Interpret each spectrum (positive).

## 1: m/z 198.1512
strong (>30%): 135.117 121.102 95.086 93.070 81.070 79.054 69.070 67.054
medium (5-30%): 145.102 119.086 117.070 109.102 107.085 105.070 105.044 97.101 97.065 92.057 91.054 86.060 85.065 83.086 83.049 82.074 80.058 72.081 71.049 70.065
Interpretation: The ion is C11H20NO2+. (p = 0.99). Eluted at 43.5 min.
Annotated peaks: m/z 67.054 C5H7+; m/z 69.070 C5H9+; m/z 70.065 C4H8N+; m/z 71.049 C4H7O+; m/z 72.081 C4H10N+; m/z 79.054 C6H7+; m/z 81.070 C6H9+; m/z 83.049 C5H7O+; m/z 83.086 C6H11+; m/z 85.065 C5H9O+; m/z 86.060 C4H8NO+; m/z 91.054 C7H7+; m/z 93.070 C7H9+; m/z 95.086 C7H11+; m/z 97.065 C6H9O+; m/z 97.101 C7H13+; m/z 105.070 C8H9+ (loss of C3H11NO2); m/z 107.085 C8H11+ (loss of C3H9NO2); m/z 109.102 C8H13+ (loss of C3H7NO2); m/z 117.070 C9H9+ (loss of C2H11NO2); m/z 119.086 C9H11+ (loss of C2H9NO2); m/z 121.102 C9H13+ (loss of C2H7NO2); m/z 135.117 C10H15+ (loss of CH5NO2); m/z 145.102 C11H13+ (loss of 2 H2O + NH3)

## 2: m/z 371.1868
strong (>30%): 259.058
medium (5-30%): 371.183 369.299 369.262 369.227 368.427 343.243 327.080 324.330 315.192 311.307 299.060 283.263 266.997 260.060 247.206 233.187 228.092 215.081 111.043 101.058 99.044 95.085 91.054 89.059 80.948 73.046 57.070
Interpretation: The ion is C20H28NaO5+. (p = 0.90). Eluted at 43.6 min.
Annotated peaks: m/z 57.070 C4H9+; m/z 91.054 C7H7+; m/z 95.085 C7H11+; m/z 99.044 C5H7O2+; m/z 111.043 C6H7O2+; m/z 247.206 C17H27O+; m/z 259.058 C12H12NaO5+; m/z 315.192 C18H28NaO3+ (loss of C2O2); m/z 371.183 C20H28NaO5+ precursor

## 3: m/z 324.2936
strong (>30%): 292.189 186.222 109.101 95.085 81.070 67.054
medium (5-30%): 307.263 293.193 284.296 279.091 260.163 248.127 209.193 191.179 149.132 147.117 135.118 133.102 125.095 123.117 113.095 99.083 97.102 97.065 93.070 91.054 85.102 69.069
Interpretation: The ion is C20H38NO2+. (p = 0.97). Eluted at 43.7 min.
Annotated peaks: m/z 67.054 C5H7+; m/z 69.069 C5H9+; m/z 81.070 C6H9+; m/z 85.102 C6H13+; m/z 91.054 C7H7+; m/z 93.070 C7H9+; m/z 95.085 C7H11+; m/z 97.065 C6H9O+; m/z 97.102 C7H13+; m/z 109.101 C8H13+; m/z 113.095 C7H13O+; m/z 123.117 C9H15+; m/z 133.102 C10H13+; m/z 147.117 C11H15+; m/z 149.132 C11H17+; m/z 186.222 C12H28N+; m/z 191.179 C14H23+; m/z 307.263 C20H35O2+ (loss of NH3)

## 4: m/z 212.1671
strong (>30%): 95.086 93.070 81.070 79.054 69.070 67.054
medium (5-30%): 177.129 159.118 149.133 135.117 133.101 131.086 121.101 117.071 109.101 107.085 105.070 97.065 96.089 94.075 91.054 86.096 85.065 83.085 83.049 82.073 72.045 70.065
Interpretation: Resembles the [M+H-H2O]+ spectrum of Dodecanedioic acid (O=C(O)CCCCCCCCCCC(=O)O, m/z 213.1485); the precursor differs by +HN -O. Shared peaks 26, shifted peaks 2. Ion formula C12H22NO2+. The scaffold is a hypothesis. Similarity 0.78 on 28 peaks. Eluted at 43.3 min.
Annotated peaks: m/z 67.054 C5H7+; m/z 69.070 C5H9+; m/z 70.065 C4H8N+; m/z 79.054 C6H7+; m/z 81.070 C6H9+; m/z 83.049 C5H7O+; m/z 83.085 C6H11+; m/z 85.065 C5H9O+; m/z 91.054 C7H7+; m/z 93.070 C7H9+; m/z 95.086 C7H11+; m/z 97.065 C6H9O+; m/z 105.070 C8H9+; m/z 107.085 C8H11+; m/z 109.101 C8H13+; m/z 117.071 C9H9+ (loss of C3H13NO2); m/z 121.101 C9H13+ (loss of C3H9NO2); m/z 131.086 C10H11+ (loss of C2H11NO2); m/z 133.101 C10H13+ (loss of C2H9NO2); m/z 135.117 C10H15+ (loss of C2H7NO2); m/z 149.133 C11H17+ (loss of CH5NO2); m/z 159.118 C12H15+ (loss of 2 H2O + NH3)

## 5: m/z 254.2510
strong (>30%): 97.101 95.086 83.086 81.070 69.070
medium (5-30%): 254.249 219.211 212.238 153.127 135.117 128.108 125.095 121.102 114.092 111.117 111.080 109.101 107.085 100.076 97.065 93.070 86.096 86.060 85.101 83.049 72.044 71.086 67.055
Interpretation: The ion is C16H32NO+. (p = 1.00). Eluted at 44.8 min.
Annotated peaks: m/z 67.055 C5H7+; m/z 69.070 C5H9+; m/z 71.086 C5H11+; m/z 72.044 C3H6NO+; m/z 81.070 C6H9+; m/z 83.049 C5H7O+; m/z 83.086 C6H11+; m/z 85.101 C6H13+; m/z 86.060 C4H8NO+; m/z 86.096 C5H12N+; m/z 93.070 C7H9+; m/z 95.086 C7H11+; m/z 97.065 C6H9O+; m/z 97.101 C7H13+; m/z 100.076 C5H10NO+; m/z 107.085 C8H11+; m/z 109.101 C8H13+; m/z 111.080 C7H11O+; m/z 111.117 C8H15+; m/z 114.092 C6H12NO+; m/z 121.102 C9H13+; m/z 125.095 C8H13O+; m/z 135.117 C10H15+; m/z 153.127 C10H17O+; m/z 212.238 C14H30N+ (loss of C2H2O); m/z 219.211 C16H27+ (loss of H2O + NH3); m/z 254.249 C16H32NO+ precursor

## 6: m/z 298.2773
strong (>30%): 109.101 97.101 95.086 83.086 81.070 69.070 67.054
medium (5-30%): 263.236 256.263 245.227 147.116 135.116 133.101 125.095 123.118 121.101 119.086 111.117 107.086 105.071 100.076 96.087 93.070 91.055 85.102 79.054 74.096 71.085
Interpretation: Level 3: related to FA 18:2, with +H3N (+17.0265 Da). 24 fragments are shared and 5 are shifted. Ion formula C18H36NO2+. Most simply ammonia added, most simply the ammonium adduct of the same compound, position undetermined. The link is tentative. Eluted at 42.5 min.
Annotated peaks: m/z 67.054 C5H7+; m/z 69.070 C5H9+; m/z 71.085 C5H11+; m/z 74.096 C4H12N+; m/z 79.054 C6H7+; m/z 81.070 C6H9+; m/z 83.086 C6H11+; m/z 91.055 C7H7+; m/z 93.070 C7H9+; m/z 95.086 C7H11+; m/z 97.101 C7H13+; m/z 100.076 C5H10NO+; m/z 107.086 C8H11+; m/z 109.101 C8H13+; m/z 111.117 C8H15+; m/z 119.086 C9H11+; m/z 121.101 C9H13+; m/z 123.118 C9H15+; m/z 125.095 C8H13O+; m/z 133.101 C10H13+; m/z 135.116 C10H15+; m/z 147.116 C11H15+

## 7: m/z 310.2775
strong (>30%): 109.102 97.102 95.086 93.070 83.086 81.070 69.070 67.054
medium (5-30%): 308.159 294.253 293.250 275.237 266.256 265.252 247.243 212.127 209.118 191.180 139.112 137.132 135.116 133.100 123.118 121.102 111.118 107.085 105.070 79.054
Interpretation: The ion is C19H36NO2+. (p = 1.00). Eluted at 42.9 min.
Annotated peaks: m/z 67.054 C5H7+; m/z 69.070 C5H9+; m/z 79.054 C6H7+; m/z 81.070 C6H9+; m/z 83.086 C6H11+; m/z 93.070 C7H9+; m/z 95.086 C7H11+; m/z 97.102 C7H13+; m/z 105.070 C8H9+; m/z 107.085 C8H11+; m/z 109.102 C8H13+; m/z 121.102 C9H13+; m/z 123.118 C9H15+; m/z 133.100 C10H13+; m/z 135.116 C10H15+; m/z 137.132 C10H17+; m/z 139.112 C9H15O+; m/z 191.180 C14H23+; m/z 247.243 C18H31+ (loss of CH5NO2); m/z 265.252 C18H33O+ (loss of CH3NO); m/z 275.237 C19H31O+ (loss of H2O + NH3)

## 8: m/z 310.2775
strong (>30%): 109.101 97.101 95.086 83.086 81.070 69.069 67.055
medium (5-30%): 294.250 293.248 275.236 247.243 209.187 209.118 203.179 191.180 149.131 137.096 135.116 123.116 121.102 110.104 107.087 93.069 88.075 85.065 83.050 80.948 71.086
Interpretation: The ion is C19H36NO2+. (p = 1.00). Eluted at 43.7 min.
Annotated peaks: m/z 67.055 C5H7+; m/z 69.069 C5H9+; m/z 71.086 C5H11+; m/z 81.070 C6H9+; m/z 83.050 C5H7O+; m/z 83.086 C6H11+; m/z 85.065 C5H9O+; m/z 93.069 C7H9+; m/z 95.086 C7H11+; m/z 97.101 C7H13+; m/z 109.101 C8H13+; m/z 121.102 C9H13+; m/z 123.116 C9H15+; m/z 137.096 C9H13O+; m/z 191.180 C14H23+; m/z 293.248 C19H33O2+ (loss of NH3)

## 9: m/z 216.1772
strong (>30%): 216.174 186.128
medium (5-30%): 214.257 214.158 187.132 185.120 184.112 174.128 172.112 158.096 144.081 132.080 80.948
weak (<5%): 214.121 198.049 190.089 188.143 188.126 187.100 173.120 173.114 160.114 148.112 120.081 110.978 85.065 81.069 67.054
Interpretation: C15H22N+; most likely C15H21N as [M+H]+. No structure assigned. (p = 0.92). Eluted at 44.8 min.
Annotated peaks: m/z 67.054 C5H7+; m/z 81.069 C6H9+; m/z 120.081 C8H10N+ (loss of C7H12); m/z 132.080 C9H10N+ (loss of C6H12); m/z 144.081 C10H10N+ (loss of C5H12); m/z 148.112 C10H14N+ (loss of C5H8); m/z 158.096 C11H12N+ (loss of C4H10); m/z 172.112 C12H14N+ (loss of C3H8); m/z 174.128 C12H16N+ (loss of C3H6); m/z 186.128 C13H16N+ (loss of C2H6); m/z 188.143 C13H18N+ (loss of C2H4); m/z 216.174 C15H22N+ precursor

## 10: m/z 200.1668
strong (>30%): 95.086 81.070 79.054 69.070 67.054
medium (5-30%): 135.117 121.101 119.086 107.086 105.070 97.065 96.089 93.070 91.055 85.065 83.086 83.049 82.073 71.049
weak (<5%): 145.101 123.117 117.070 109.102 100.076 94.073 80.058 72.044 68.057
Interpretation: The ion is C11H22NO2+. (p = 0.99). Eluted at 44.2 min.
Annotated peaks: m/z 67.054 C5H7+; m/z 69.070 C5H9+; m/z 71.049 C4H7O+; m/z 72.044 C3H6NO+; m/z 79.054 C6H7+; m/z 81.070 C6H9+; m/z 83.049 C5H7O+; m/z 83.086 C6H11+; m/z 85.065 C5H9O+; m/z 91.055 C7H7+; m/z 93.070 C7H9+; m/z 95.086 C7H11+; m/z 97.065 C6H9O+; m/z 105.070 C8H9+ (loss of C3H13NO2); m/z 107.086 C8H11+ (loss of C3H11NO2); m/z 109.102 C8H13+ (loss of C3H9NO2); m/z 119.086 C9H11+ (loss of C2H11NO2); m/z 121.101 C9H13+ (loss of C2H9NO2); m/z 135.117 C10H15+ (loss of CH7NO2)

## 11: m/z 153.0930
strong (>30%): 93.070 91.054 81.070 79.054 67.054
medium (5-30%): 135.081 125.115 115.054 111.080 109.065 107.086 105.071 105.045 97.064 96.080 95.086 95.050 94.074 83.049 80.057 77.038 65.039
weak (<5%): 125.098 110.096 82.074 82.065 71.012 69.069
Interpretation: The ion is C9H13O2+. (p = 0.92). Eluted at 43.9 min.
Annotated peaks: m/z 65.039 C5H5+ (loss of C4H8O2); m/z 67.054 C5H7+ (loss of C4H6O2); m/z 69.069 C5H9+ (loss of C4H4O2); m/z 71.012 C3H3O2+ (loss of C6H10); m/z 77.038 C6H5+ (loss of C3H8O2); m/z 79.054 C6H7+ (loss of C3H6O2); m/z 81.070 C6H9+ (loss of C3H4O2); m/z 83.049 C5H7O+ (loss of C4H6O); m/z 91.054 C7H7+ (loss of C2H6O2); m/z 93.070 C7H9+ (loss of C2H4O2); m/z 95.050 C6H7O+ (loss of C3H6O); m/z 95.086 C7H11+ (loss of C2H2O2); m/z 97.064 C6H9O+ (loss of C3H4O); m/z 105.071 C8H9+ (loss of CH4O2); m/z 107.086 C8H11+ (loss of CH2O2); m/z 109.065 C7H9O+ (loss of C2H4O); m/z 111.080 C7H11O+ (loss of C2H2O); m/z 135.081 C9H11O+ (loss of H2O)

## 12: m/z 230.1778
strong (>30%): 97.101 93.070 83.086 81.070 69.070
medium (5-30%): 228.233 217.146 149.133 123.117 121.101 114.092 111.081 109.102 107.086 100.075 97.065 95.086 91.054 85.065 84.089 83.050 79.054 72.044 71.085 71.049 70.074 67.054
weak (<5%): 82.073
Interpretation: The ion is C12H24NO3+. (p = 1.00). Eluted at 44.1 min.
Annotated peaks: m/z 67.054 C5H7+; m/z 69.070 C5H9+; m/z 71.049 C4H7O+; m/z 71.085 C5H11+; m/z 72.044 C3H6NO+; m/z 79.054 C6H7+; m/z 81.070 C6H9+; m/z 83.050 C5H7O+; m/z 83.086 C6H11+; m/z 85.065 C5H9O+; m/z 91.054 C7H7+; m/z 93.070 C7H9+; m/z 95.086 C7H11+; m/z 97.065 C6H9O+; m/z 97.101 C7H13+; m/z 100.075 C5H10NO+; m/z 107.086 C8H11+; m/z 109.102 C8H13+; m/z 111.081 C7H11O+; m/z 114.092 C6H12NO+; m/z 121.101 C9H13+; m/z 123.117 C9H15+; m/z 149.133 C11H17+ (loss of CH7NO3)

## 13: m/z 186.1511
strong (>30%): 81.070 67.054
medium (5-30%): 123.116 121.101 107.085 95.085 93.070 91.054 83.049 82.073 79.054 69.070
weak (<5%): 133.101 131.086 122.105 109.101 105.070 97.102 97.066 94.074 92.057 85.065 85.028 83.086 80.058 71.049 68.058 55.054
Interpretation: The ion is C10H20NO2+. (p = 0.93). Eluted at 44.4 min.
Annotated peaks: m/z 67.054 C5H7+; m/z 69.070 C5H9+; m/z 79.054 C6H7+; m/z 81.070 C6H9+; m/z 83.049 C5H7O+; m/z 91.054 C7H7+ (loss of C3H13NO2); m/z 93.070 C7H9+ (loss of C3H11NO2); m/z 95.085 C7H11+ (loss of C3H9NO2); m/z 107.085 C8H11+ (loss of C2H9NO2); m/z 121.101 C9H13+ (loss of CH7NO2); m/z 123.116 C9H15+ (loss of CH5NO2)

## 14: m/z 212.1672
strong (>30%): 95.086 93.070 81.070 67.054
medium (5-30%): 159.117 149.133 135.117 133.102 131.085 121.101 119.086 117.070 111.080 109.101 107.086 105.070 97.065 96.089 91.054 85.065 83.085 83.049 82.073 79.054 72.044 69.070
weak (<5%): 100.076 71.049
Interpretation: The ion is C12H22NO2+. (p = 1.00). Eluted at 44.0 min.
Annotated peaks: m/z 67.054 C5H7+; m/z 69.070 C5H9+; m/z 71.049 C4H7O+; m/z 72.044 C3H6NO+; m/z 79.054 C6H7+; m/z 81.070 C6H9+; m/z 83.049 C5H7O+; m/z 83.085 C6H11+; m/z 85.065 C5H9O+; m/z 91.054 C7H7+; m/z 93.070 C7H9+; m/z 95.086 C7H11+; m/z 97.065 C6H9O+; m/z 100.076 C5H10NO+; m/z 105.070 C8H9+; m/z 107.086 C8H11+; m/z 109.101 C8H13+; m/z 111.080 C7H11O+; m/z 117.070 C9H9+ (loss of C3H13NO2); m/z 119.086 C9H11+ (loss of C3H11NO2); m/z 121.101 C9H13+ (loss of C3H9NO2); m/z 131.085 C10H11+ (loss of C2H11NO2); m/z 133.102 C10H13+ (loss of C2H9NO2); m/z 135.117 C10H15+ (loss of C2H7NO2); m/z 149.133 C11H17+ (loss of CH5NO2); m/z 159.117 C12H15+ (loss of 2 H2O + NH3)
Possible structures (probability): 6% 12-amino-12-oxododecanoic acid, NC(=O)CCCCCCCCCCC(=O)O as [M+H-H2O]+ (in silico); 6% azacyclotridecane-2,13-dione, O=C1CCCCCCCCCCC(=O)N1 as [M+H]+; 88% something else

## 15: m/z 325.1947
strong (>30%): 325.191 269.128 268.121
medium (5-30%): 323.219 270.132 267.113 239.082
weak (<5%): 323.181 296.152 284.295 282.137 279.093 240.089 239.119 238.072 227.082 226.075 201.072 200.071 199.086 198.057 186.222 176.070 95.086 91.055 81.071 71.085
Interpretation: The ion is C20H25N2O2+. (p = 0.98). Eluted at 45.0 min.
Annotated peaks: m/z 200.071 C12H10NO2+; m/z 239.082 C14H11N2O2+ (loss of C6H14); m/z 267.113 C16H15N2O2+ (loss of C4H10); m/z 268.121 C16H16N2O2+•; m/z 269.128 C16H17N2O2+ (loss of C4H8); m/z 325.191 C20H25N2O2+ precursor

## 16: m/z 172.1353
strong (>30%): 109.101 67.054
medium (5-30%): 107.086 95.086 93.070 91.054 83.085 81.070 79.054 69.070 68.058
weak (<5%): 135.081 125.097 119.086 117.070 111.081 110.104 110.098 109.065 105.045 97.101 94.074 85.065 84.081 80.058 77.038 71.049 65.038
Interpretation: The ion is C9H18NO2+. (p = 1.00). Eluted at 44.7 min.
Annotated peaks: m/z 67.054 C5H7+; m/z 69.070 C5H9+; m/z 71.049 C4H7O+; m/z 79.054 C6H7+ (loss of C3H11NO2); m/z 81.070 C6H9+ (loss of C3H9NO2); m/z 83.085 C6H11+ (loss of C3H7NO2); m/z 91.054 C7H7+ (loss of C2H11NO2); m/z 93.070 C7H9+ (loss of C2H9NO2); m/z 95.086 C7H11+ (loss of C2H7NO2); m/z 107.086 C8H11+ (loss of CH7NO2); m/z 109.065 C7H9O+ (loss of C2H9NO); m/z 109.101 C8H13+ (loss of CH5NO2); m/z 111.081 C7H11O+ (loss of C2H7NO)

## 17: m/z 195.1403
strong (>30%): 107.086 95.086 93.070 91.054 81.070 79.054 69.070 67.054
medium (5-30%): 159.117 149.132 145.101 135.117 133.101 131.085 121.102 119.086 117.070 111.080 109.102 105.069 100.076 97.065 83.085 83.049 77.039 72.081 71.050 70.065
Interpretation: Formula only (level 4): ion C12H19O2+; adduct uncertain. Eluted at 44.1 min.
Annotated peaks: m/z 67.054 C5H7+; m/z 69.070 C5H9+; m/z 71.050 C4H7O+; m/z 77.039 C6H5+; m/z 79.054 C6H7+; m/z 81.070 C6H9+; m/z 83.049 C5H7O+; m/z 83.085 C6H11+; m/z 91.054 C7H7+; m/z 93.070 C7H9+; m/z 95.086 C7H11+; m/z 97.065 C6H9O+ (loss of C6H10O); m/z 105.069 C8H9+ (loss of C4H10O2); m/z 107.086 C8H11+ (loss of C4H8O2); m/z 109.102 C8H13+ (loss of C4H6O2); m/z 111.080 C7H11O+ (loss of C5H8O); m/z 117.070 C9H9+ (loss of C3H10O2); m/z 119.086 C9H11+ (loss of C3H8O2); m/z 121.102 C9H13+ (loss of C3H6O2); m/z 131.085 C10H11+ (loss of C2H8O2); m/z 133.101 C10H13+ (loss of C2H6O2); m/z 135.117 C10H15+ (loss of C2H4O2); m/z 145.101 C11H13+ (loss of CH6O2); m/z 149.132 C11H17+ (loss of CH2O2); m/z 159.117 C12H15+ (loss of 2 H2O)

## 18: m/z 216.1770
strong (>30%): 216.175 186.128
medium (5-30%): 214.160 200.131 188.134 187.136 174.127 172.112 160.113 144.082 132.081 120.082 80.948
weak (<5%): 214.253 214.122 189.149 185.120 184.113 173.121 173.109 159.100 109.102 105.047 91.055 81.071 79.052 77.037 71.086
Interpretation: C15H22N+; most likely C15H21N as [M+H]+. No structure assigned. (p = 0.92). Eluted at 43.2 min.
Annotated peaks: m/z 71.086 C5H11+; m/z 120.082 C8H10N+ (loss of C7H12); m/z 132.081 C9H10N+ (loss of C6H12); m/z 144.082 C10H10N+ (loss of C5H12); m/z 160.113 C11H14N+ (loss of C4H8); m/z 172.112 C12H14N+ (loss of C3H8); m/z 174.127 C12H16N+ (loss of C3H6); m/z 186.128 C13H16N+ (loss of C2H6); m/z 187.136 C13H17N+•; m/z 216.175 C15H22N+ precursor

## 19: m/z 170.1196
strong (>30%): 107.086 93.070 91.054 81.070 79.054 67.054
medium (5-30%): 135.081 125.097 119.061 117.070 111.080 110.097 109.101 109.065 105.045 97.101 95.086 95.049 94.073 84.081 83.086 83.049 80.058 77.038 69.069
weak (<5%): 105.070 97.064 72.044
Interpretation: The ion is C9H16NO2+. (p = 1.00). Eluted at 43.9 min.
Annotated peaks: m/z 67.054 C5H7+; m/z 69.069 C5H9+; m/z 77.038 C6H5+ (loss of C3H11NO2); m/z 79.054 C6H7+ (loss of C3H9NO2); m/z 81.070 C6H9+ (loss of C3H7NO2); m/z 83.049 C5H7O+ (loss of C4H9NO); m/z 83.086 C6H11+ (loss of C3H5NO2); m/z 84.081 C5H10N+ (loss of C4H6O2); m/z 91.054 C7H7+ (loss of C2H9NO2); m/z 93.070 C7H9+ (loss of C2H7NO2); m/z 95.049 C6H7O+ (loss of C3H9NO); m/z 95.086 C7H11+ (loss of C2H5NO2); m/z 97.064 C6H9O+ (loss of C3H7NO); m/z 97.101 C7H13+ (loss of C2H3NO2); m/z 105.070 C8H9+ (loss of CH7NO2); m/z 107.086 C8H11+ (loss of CH5NO2); m/z 109.065 C7H9O+ (loss of C2H7NO); m/z 109.101 C8H13+ (loss of CH3NO2); m/z 110.097 C7H12N+ (loss of C2H4O2); m/z 111.080 C7H11O+ (loss of C2H5NO); m/z 117.070 C9H9+ (loss of 2 H2O + NH3); m/z 125.097 C8H13O+ (loss of CH3NO); m/z 135.081 C9H11O+ (loss of H2O + NH3)

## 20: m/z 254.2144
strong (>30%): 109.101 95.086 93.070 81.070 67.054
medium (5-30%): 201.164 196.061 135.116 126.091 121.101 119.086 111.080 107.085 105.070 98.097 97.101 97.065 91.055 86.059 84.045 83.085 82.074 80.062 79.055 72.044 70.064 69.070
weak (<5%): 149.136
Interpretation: The ion is C15H28NO2+. (p = 1.00). Eluted at 43.7 min.
Annotated peaks: m/z 67.054 C5H7+; m/z 69.070 C5H9+; m/z 79.055 C6H7+; m/z 81.070 C6H9+; m/z 83.085 C6H11+; m/z 91.055 C7H7+; m/z 93.070 C7H9+; m/z 95.086 C7H11+; m/z 97.065 C6H9O+; m/z 97.101 C7H13+; m/z 105.070 C8H9+; m/z 107.085 C8H11+; m/z 109.101 C8H13+; m/z 111.080 C7H11O+; m/z 119.086 C9H11+; m/z 121.101 C9H13+; m/z 201.164 C15H21+ (loss of 2 H2O + NH3)

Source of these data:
Instrument: maXis
Preparation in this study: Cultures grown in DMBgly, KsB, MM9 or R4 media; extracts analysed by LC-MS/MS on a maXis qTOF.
Run details: run type: medium control; medium: MM9
Project: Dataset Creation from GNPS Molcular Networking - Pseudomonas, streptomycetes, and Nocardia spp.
